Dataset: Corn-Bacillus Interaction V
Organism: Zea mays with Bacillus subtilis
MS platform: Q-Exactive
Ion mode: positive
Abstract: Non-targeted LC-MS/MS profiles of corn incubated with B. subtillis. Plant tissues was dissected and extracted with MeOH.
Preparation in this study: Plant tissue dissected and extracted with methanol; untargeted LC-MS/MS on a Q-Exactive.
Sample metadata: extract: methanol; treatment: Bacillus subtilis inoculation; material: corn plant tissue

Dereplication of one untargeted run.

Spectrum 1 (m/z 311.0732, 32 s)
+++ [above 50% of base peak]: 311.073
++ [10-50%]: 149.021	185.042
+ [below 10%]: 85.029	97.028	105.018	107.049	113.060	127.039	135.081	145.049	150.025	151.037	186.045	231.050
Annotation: Ion formula C12H16NaO8+; adduct and structure open. May be an in-source fragment. Confidence 0.94.
Assigned peaks: 311.073 C12H16NaO8+ (precursor); 185.042 C6H10NaO5+; 151.037 C6H8NaO3+; 149.021 C6H6NaO3+; 145.049 C6H9O4+; 135.081 C9H11O+; 127.039 C6H7O3+; 113.060 C6H9O2+; 107.049 C7H7O+; 105.018 C3H5O4+; 97.028 C5H5O2+; 85.029 C4H5O2+

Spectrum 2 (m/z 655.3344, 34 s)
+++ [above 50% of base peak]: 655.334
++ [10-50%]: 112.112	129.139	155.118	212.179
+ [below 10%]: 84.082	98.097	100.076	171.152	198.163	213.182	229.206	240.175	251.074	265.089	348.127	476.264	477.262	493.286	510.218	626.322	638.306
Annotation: C34H47N4O9+; most likely C34H46N4O9 as [M+H]+. No structure assigned. Confidence 0.92.
Assigned peaks: 655.334 C34H47N4O9+ (precursor); 638.306 C34H44N3O9+ (loss of NH3); 476.264 C26H38NO7+; 240.175 C17H22N+; 155.118 C8H15N2O+; 129.139 C7H17N2+; 112.112 C7H14N+; 100.076 C5H10NO+; 98.097 C6H12N+; 84.082 C5H10N+

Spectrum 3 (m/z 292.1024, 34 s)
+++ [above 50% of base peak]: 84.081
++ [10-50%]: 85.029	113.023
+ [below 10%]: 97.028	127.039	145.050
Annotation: Ion formula probably C11H18NO8+. Confidence 0.83.
Assigned peaks: 145.050 C6H9O4+; 127.039 C6H7O3+; 113.023 C5H5O3+; 97.028 C5H5O2+; 85.029 C4H5O2+

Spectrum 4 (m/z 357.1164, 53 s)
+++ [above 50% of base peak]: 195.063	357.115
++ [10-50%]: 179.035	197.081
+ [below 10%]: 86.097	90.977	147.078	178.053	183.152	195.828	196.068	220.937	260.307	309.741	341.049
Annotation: C14H22NaO9+; most likely C14H22O9 as [M+Na]+. No structure assigned. Confidence 0.91.
Assigned peaks: 357.115 C14H22NaO9+ (precursor); 197.081 C10H13O4+; 195.063 C8H12NaO4+; 147.078 C8H12NaO+

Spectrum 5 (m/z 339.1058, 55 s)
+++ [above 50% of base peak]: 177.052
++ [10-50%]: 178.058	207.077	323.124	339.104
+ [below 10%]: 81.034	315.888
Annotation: Ion formula C14H20NaO8+; adduct and structure open. Another ion of the same compound would help confirm this. Confidence 0.93.
Assigned peaks: 339.104 C14H20NaO8+ (precursor); 177.052 C8H10NaO3+

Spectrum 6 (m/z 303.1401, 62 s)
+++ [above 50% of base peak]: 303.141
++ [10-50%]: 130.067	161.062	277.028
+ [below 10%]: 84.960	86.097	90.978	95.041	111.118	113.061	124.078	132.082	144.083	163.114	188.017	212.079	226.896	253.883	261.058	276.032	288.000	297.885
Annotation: Unassigned.

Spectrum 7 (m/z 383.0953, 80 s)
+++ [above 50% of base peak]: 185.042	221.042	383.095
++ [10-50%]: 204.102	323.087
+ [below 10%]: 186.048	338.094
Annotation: C15H20NaO10+; most likely C15H20O10 as [M+Na]+. No structure assigned. Confidence 0.97.
Ranked candidates for C15H20O10 [M+Na]+: Benzoic acid + 1O, 2MeO, O-Hex, COc1cc(C(=O)OC2OC(CO)C(O)C(O)C2O)cc(OC)c1O: 0.07; Glucosyringic acid, COc1cc(C(=O)O)cc(OC)c1OC1OC(CO)C(O)C(O)C1O: 0.06; other: 0.87
Assigned peaks: 383.095 C15H20NaO10+ (precursor); 221.042 C9H10NaO5+; 185.042 C6H10NaO5+

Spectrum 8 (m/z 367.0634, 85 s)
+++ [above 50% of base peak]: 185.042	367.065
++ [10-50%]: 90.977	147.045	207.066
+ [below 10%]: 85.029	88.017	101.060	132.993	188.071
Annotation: C14H16NaO10+; most likely C14H16O10 as [M+Na]+. No structure assigned. Confidence 0.96.
Assigned peaks: 367.065 C14H16NaO10+ (precursor); 207.066 C11H11O4+; 185.042 C6H10NaO5+; 101.060 C5H9O2+; 85.029 C4H5O2+

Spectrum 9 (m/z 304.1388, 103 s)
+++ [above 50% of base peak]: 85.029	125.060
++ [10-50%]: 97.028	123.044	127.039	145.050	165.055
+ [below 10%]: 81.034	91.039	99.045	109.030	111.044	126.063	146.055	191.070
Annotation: C13H22NO7+; most likely C13H18O7 as [M+NH4]+. No structure assigned. Class: Organooxygen compounds. Confidence 1.00.
Ranked candidates for C13H18O7 [M+NH4]+: Guaiacol-beta-glucoside, COc1ccccc1OC1OC(CO)C(O)C(O)C1O: 0.31; Methylarbutin, COc1ccc(OC2OC(CO)C(O)C(O)C2O)cc1: 0.14; 2-methoxy-6-(2-methoxyphenoxy)oxane-3,4,5-triol, COc1ccccc1OC1OC(OC)C(O)C(O)C1O: 0.03; other: 0.52
Assigned peaks: 191.070 C11H11O3+; 165.055 C9H9O3+; 145.050 C6H9O4+; 127.039 C6H7O3+; 125.060 C7H9O2+; 123.044 C7H7O2+; 111.044 C6H7O2+; 97.028 C5H5O2+; 91.039 C3H7O3+; 85.029 C4H5O2+; 81.034 C5H5O+

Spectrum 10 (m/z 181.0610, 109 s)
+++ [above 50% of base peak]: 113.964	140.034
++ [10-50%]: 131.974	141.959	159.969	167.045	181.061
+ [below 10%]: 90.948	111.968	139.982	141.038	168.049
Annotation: Ion formula C8H9N2O3+; adduct and structure open. Class: Pyridines and derivatives. Confidence 0.98.
Assigned peaks: 181.061 C8H9N2O3+ (precursor); 167.045 C7H7N2O3+ (loss of CH2); 140.034 C6H6NO3+ (loss of C2H3N)

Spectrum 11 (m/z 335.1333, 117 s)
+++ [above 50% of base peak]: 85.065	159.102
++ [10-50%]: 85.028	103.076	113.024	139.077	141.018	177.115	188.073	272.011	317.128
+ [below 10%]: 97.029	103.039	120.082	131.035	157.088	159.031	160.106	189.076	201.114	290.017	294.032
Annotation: Ion formula C14H23O9+; adduct and structure open. Confidence 1.00.
Assigned peaks: 159.102 C8H15O3+; 141.018 C6H5O4+; 131.035 C5H7O4+; 113.024 C5H5O3+; 103.076 C5H11O2+; 103.039 C4H7O3+; 97.029 C5H5O2+; 85.065 C5H9O+; 85.028 C4H5O2+

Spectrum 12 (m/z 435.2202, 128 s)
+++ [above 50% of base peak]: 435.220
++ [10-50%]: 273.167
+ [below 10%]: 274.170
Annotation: C18H36NaO10+; most likely C18H36O10 as [M+Na]+. No structure assigned. Confidence 0.97.
Assigned peaks: 435.220 C18H36NaO10+ (precursor); 273.167 C12H26NaO5+

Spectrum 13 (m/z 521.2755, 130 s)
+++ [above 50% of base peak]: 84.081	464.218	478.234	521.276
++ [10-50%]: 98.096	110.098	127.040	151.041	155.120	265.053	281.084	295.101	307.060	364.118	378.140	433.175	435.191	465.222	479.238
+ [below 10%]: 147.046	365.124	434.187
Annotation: C29H37N4O5+; most likely C29H36N4O5 as [M+H]+. No structure assigned. Confidence 0.92.
Assigned peaks: 521.276 C29H37N4O5+ (precursor); 478.234 C27H32N3O5+ (loss of C2H5N); 464.218 C26H30N3O5+ (loss of C3H7N); 435.191 C25H27N2O5+ (loss of C4H10N2); 433.175 C25H25N2O5+ (loss of C4H12N2); 364.118 C21H18NO5+; 307.060 C18H11O5+; 281.084 C20H11NO+•; 98.096 C6H12N+; 84.081 C5H10N+

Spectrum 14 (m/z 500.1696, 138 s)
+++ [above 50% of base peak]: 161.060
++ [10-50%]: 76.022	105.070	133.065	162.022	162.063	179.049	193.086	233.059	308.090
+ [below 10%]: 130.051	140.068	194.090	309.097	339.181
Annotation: C21H30N3O9S+; most likely C21H29N3O9S as [M+H]+. No structure assigned. Class: Carboxylic acids and derivatives. Confidence 0.99.
Ranked candidates for C21H29N3O9S [M+H]+: S-sinapylglutathione, COc1cc(C=CCSCC(NC(=O)CCC(N)C(=O)O)C(=O)NCC(=O)O)cc(OC)c1O: 0.43; sinapyl-glutathione, COc1cc(C=CCNC(CCC(=O)NC(CS)C(=O)NCC(=O)O)C(=O)O)cc(OC)c1O: 0.06; other: 0.51
Assigned peaks: 339.181 C18H27O6+; 193.086 C11H13O3+; 162.022 C5H8NO3S+; 161.060 C10H9O2+; 133.065 C9H9O+; 105.070 C8H9+; 76.022 C2H6NS+

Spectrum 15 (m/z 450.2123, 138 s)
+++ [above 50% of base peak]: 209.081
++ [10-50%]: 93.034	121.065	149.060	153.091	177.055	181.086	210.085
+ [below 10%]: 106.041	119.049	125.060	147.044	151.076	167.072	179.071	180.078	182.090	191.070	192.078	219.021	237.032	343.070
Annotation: C23H32NO8+; most likely C23H28O8 as [M+NH4]+. No structure assigned. Confidence 0.95.
Assigned peaks: 209.081 C11H13O4+; 191.070 C11H11O3+; 181.086 C10H13O3+; 179.071 C10H11O3+; 177.055 C10H9O3+; 153.091 C9H13O2+; 151.076 C9H11O2+; 149.060 C9H9O2+; 147.044 C9H7O2+; 125.060 C7H9O2+; 121.065 C8H9O+; 119.049 C8H7O+; 93.034 C6H5O+

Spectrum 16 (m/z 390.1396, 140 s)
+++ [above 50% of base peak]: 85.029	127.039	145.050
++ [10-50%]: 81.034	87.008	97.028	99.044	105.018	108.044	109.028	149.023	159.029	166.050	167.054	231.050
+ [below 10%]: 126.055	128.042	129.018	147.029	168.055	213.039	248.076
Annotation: Ion formula C16H24NO10+; adduct and structure open. Confidence 0.99.
Assigned peaks: 248.076 C9H14NO7+; 231.050 C9H11O7+; 213.039 C9H9O6+; 166.050 C8H8NO3+; 159.029 C6H7O5+; 149.023 C8H5O3+; 147.029 C5H7O5+; 145.050 C6H9O4+; 129.018 C5H5O4+; 127.039 C6H7O3+; 109.028 C6H5O2+; 105.018 C3H5O4+; 99.044 C5H7O2+; 97.028 C5H5O2+; 87.008 C3H3O3+; 85.029 C4H5O2+; 81.034 C5H5O+

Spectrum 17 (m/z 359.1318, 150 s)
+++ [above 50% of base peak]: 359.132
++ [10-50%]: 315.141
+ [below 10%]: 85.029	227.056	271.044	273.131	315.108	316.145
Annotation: C14H24NaO9+; most likely C14H24O9 as [M+Na]+. No structure assigned. Class: Fatty Acyls. Confidence 0.99.
Assigned peaks: 359.132 C14H24NaO9+ (precursor); 315.141 C13H24NaO7+ (loss of CO2); 273.131 C11H22NaO6+ (loss of C3H2O3); 271.044 C9H12NaO8+ (loss of C5H12O); 85.029 C4H5O2+

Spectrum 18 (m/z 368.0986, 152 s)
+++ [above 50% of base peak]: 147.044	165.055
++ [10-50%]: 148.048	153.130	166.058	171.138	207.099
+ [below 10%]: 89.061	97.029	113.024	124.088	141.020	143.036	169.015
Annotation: C16H18NO9+; most likely C16H14O9 as [M+NH4]+. No structure assigned. Confidence 0.91.
Assigned peaks: 165.055 C9H9O3+; 147.044 C9H7O2+; 113.024 C5H5O3+; 97.029 C5H5O2+; 89.061 C4H9O2+

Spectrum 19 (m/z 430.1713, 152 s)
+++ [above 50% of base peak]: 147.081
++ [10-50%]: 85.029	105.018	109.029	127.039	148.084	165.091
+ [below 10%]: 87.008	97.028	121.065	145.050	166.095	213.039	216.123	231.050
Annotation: C19H28NO10+; most likely C19H24O10 as [M+NH4]+. No structure assigned. Confidence 0.98.
Assigned peaks: 231.050 C9H11O7+; 216.123 C10H18NO4+; 165.091 C10H13O2+; 147.081 C10H11O+; 145.050 C6H9O4+; 127.039 C6H7O3+; 109.029 C6H5O2+; 105.018 C3H5O4+; 97.028 C5H5O2+; 87.008 C3H3O3+; 85.029 C4H5O2+

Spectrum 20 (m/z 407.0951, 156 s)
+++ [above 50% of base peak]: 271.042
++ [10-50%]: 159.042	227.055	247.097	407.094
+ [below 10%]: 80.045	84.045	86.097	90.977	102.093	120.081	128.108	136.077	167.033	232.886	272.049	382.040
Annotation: C17H20NaO10+; most likely C17H20O10 as [M+Na]+. No structure assigned. Class: Organooxygen compounds. Confidence 0.97.
Assigned peaks: 407.094 C17H20NaO10+ (precursor); 271.042 C9H12NaO8+; 247.097 C14H15O4+; 227.055 C10H11O6+; 159.042 C8H8NaO2+

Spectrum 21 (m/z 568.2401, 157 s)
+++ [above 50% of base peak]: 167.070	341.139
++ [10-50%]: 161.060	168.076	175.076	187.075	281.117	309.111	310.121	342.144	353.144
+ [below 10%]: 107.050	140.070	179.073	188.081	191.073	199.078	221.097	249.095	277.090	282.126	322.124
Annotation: C27H38NO12+; most likely C27H34O12 as [M+NH4]+. No structure assigned. Class: 2-arylbenzofuran flavonoids. Confidence 0.99.
Ranked candidates for C27H34O12 [M+NH4]+: COc1cc(C2Oc3c(OC)cc(C=CCOC4OC(CO)C(O)C(O)C4O)cc3C2CO)cc(OC)c1O (in silico): 0.13; Scorzonoside, COc1cc(C2Oc3c(OC)cc(C=CCO)cc3C2CO)cc(OC)c1OC1OC(CO)C(O)C(O)C1O: 0.07; other: 0.80
Assigned peaks: 353.144 C14H25O10+; 341.139 C20H21O5+; 310.121 C19H18O4+•; 309.111 C19H17O4+; 281.117 C18H17O3+; 221.097 C16H13O+; 187.075 C12H11O2+; 175.076 C11H11O2+; 167.070 C9H11O3+; 161.060 C10H9O2+; 107.050 C7H7O+

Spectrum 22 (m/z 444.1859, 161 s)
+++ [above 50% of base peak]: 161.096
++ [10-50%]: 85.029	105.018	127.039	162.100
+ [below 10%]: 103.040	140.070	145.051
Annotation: C20H30NO10+; most likely C20H26O10 as [M+NH4]+. No structure assigned. Confidence 0.95.
Assigned peaks: 161.096 C11H13O+; 127.039 C6H7O3+; 105.018 C3H5O4+; 103.040 C4H7O3+; 85.029 C4H5O2+

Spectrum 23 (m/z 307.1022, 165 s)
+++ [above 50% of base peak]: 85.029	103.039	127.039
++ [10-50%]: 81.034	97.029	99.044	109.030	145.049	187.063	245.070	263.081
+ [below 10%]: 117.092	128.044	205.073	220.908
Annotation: Ion formula C12H19O9+; adduct and structure open. Confidence 1.00.
Ranked candidates: CC(O)(CC(=O)O)CC(=O)OCC1OC(O)C(O)C(O)C1O as [M+H-H2O]+: 0.30; OCC1=CC(O)C(O)C(OC2C(CO)OC(O)C(O)C2O)O1 as [M+H-H2O]+: 0.04; CC(=O)OCC1OC(OC2COC(=O)C2)C(O)C(O)C1O as [M+H]+ (in silico): 0.04; other: 0.62
Assigned peaks: 145.049 C6H9O4+; 127.039 C6H7O3+; 103.039 C4H7O3+; 99.044 C5H7O2+; 97.029 C5H5O2+; 85.029 C4H5O2+; 81.034 C5H5O+

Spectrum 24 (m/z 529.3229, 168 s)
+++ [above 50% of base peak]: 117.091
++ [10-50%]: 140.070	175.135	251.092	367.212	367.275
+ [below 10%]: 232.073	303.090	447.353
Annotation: Ion formula C24H49O12+; adduct and structure open. Another ion of the same compound would help confirm this. Confidence 0.93.
Assigned peaks: 251.092 C13H15O5+; 117.091 C6H13O2+

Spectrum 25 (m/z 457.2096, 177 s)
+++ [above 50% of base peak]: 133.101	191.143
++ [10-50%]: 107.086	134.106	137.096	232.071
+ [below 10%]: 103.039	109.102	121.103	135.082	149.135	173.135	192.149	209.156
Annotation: Ion formula C22H33O10+; adduct and structure open. Class: Fatty Acyls. Confidence 0.98.
Assigned peaks: 191.143 C13H19O+; 137.096 C9H13O+; 133.101 C10H13+; 109.102 C8H13+; 107.086 C8H11+; 103.039 C4H7O3+
